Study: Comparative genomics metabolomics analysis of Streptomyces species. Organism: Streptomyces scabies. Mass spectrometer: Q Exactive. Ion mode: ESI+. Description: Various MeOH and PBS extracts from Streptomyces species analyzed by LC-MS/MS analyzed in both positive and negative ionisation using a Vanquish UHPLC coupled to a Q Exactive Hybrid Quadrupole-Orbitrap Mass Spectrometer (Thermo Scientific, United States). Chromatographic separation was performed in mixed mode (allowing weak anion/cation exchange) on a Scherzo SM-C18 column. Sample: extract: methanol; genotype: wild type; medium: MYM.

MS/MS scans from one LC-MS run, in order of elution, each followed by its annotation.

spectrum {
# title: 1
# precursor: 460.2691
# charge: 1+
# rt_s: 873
{119.086, 100.00} "C9H11+"
{135.081, 21.42} "C9H11O+"
{107.086, 12.20} "C8H11+"
{415.210, 4.13}
{387.131, 4.05}
}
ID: Formula only (level 4): C25H35N5O2, [M+Na]+.

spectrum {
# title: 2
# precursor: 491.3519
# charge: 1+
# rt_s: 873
{95.086, 100.00} "C7H11+"
{225.091, 92.72} "C15H13O2+"
{187.075, 87.11} "C12H11O2+"
{251.107, 45.68} "C17H15O2+"
{81.070, 41.04} "C6H9+"
{109.102, 30.69} "C8H13+"
{491.351, 22.42} "C33H47O3+ (precursor)"
{211.075, 19.71} "C14H11O2+"
{473.341, 19.36} "C33H45O2+ (H2O lost)"
{265.122, 16.99} "C18H17O2+"
}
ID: Best ion formula, uncertain: C33H47O3+. (p = 0.76)

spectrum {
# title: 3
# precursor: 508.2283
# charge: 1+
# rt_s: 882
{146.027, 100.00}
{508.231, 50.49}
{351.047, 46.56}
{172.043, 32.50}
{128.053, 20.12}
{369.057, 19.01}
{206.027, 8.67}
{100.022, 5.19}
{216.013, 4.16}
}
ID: Unassigned.

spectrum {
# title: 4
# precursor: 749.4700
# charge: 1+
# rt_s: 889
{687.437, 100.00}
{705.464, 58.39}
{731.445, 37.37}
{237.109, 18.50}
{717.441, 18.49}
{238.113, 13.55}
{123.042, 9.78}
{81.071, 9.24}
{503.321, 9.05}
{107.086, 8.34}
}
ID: Unknown.

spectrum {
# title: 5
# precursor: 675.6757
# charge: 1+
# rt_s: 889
{338.341, 100.00} "C22H44NO+"
{321.315, 27.81} "C22H41O+"
{83.086, 25.51} "C6H11+"
{97.102, 23.73} "C7H13+"
{95.086, 18.19} "C7H11+"
{81.070, 15.67} "C6H9+"
{303.304, 15.03} "C22H39+"
{135.117, 12.13} "C10H15+"
{109.101, 11.35} "C8H13+"
{121.101, 11.32} "C9H13+"
}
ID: The ion is C44H87N2O2+. Class: Fatty Acyls. (p = 0.99)

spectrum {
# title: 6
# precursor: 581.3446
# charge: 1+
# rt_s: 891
{581.345, 100.00} "C33H50NaO7+ (precursor)"
{563.334, 41.55} "C33H48NaO6+ (H2O lost)"
{537.319, 37.60} "C31H46NaO6+ (C2H4O lost)"
{519.306, 3.95}
{545.323, 3.08}
}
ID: Ion C33H50NaO7+, likely [M+Na]+ of C33H50O7; structure open. (p = 0.99)

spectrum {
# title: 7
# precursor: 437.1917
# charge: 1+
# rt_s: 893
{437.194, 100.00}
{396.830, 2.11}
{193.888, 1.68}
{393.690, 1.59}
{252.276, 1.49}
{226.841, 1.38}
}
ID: Unknown.

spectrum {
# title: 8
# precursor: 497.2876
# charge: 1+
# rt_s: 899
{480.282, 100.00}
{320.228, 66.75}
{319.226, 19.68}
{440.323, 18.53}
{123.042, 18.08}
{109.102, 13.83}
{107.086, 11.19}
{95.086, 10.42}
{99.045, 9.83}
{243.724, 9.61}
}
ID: Not annotated.

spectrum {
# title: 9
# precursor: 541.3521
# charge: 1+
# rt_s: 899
{147.044, 100.00} "C9H7O2+"
{159.044, 59.91} "C10H7O2+"
{95.086, 54.69} "C7H11+"
{149.023, 54.20} "C8H5O3+"
{81.070, 47.61} "C6H9+"
{109.102, 35.13} "C8H13+"
{123.117, 25.83} "C9H15+"
{193.101, 21.36} "C15H13+"
{189.055, 19.65} "C11H9O3+"
{121.101, 18.36} "C9H13+"
}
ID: Best formula C33H48O6 as [M+H]+; not identified further.

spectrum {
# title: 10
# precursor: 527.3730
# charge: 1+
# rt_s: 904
{147.044, 100.00} "C9H7O2+"
{149.023, 49.51} "C8H5O3+"
{95.086, 41.67} "C7H11+"
{159.044, 30.59} "C10H7O2+"
{81.070, 28.74} "C6H9+"
{109.102, 26.37} "C8H13+"
{189.055, 19.82} "C11H9O3+"
{123.117, 15.01} "C9H15+"
{83.086, 13.28} "C6H11+"
{207.065, 11.79} "C11H11O4+"
}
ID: Best ion formula, uncertain: C33H51O5+. (p = 0.78)

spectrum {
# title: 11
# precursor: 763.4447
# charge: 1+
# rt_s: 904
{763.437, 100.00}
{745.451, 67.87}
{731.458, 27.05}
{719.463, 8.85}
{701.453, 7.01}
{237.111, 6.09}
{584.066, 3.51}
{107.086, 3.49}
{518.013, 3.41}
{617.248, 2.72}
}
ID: No annotation.

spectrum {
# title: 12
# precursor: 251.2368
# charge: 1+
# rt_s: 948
{251.237, 100.00} "C17H31O+ (precursor)"
{81.070, 70.61} "C6H9+"
{95.086, 67.09} "C7H11+"
{233.226, 54.44} "C17H29+ (H2O lost)"
{83.086, 49.73} "C6H11+"
{121.101, 43.48} "C9H13+"
{97.102, 38.53} "C7H13+"
{109.102, 35.13} "C8H13+"
{135.117, 34.38} "C10H15+"
{107.086, 33.13} "C8H11+"
}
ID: The ion is C17H31O+. (p = 1.00)
